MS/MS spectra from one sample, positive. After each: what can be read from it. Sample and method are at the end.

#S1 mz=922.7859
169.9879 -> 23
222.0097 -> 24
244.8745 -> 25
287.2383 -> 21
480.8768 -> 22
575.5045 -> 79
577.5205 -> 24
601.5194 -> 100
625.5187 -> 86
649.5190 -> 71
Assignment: Composition C59H104NO6+; not identified further. Eluted at 14.3 min.

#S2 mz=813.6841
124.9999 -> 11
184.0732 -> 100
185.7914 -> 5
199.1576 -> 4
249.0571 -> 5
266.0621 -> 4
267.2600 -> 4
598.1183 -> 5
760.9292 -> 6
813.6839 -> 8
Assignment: [M+H]+ of SM 42:2;O2, C47H93N2O6P (rule-based lipid annotation). Eluted at 14.4 min.

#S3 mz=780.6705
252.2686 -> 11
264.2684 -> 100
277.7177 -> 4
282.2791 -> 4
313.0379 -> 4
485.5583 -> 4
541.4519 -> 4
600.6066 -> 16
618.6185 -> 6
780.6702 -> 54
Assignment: C47H90NO7+; most likely C47H91NO8 as [M+H-H2O]+. No structure assigned. Eluted at 14.4 min.

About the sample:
Acquired on: Orbitrap Fusion Lumos
Sample: run type: blank; method: C18 reverse phase, positive ESI, Orbitrap Fusion Lumos
Dataset: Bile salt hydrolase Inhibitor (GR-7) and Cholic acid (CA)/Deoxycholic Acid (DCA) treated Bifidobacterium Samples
Tags: Bifidobacterium, Bile Acids, GR-7
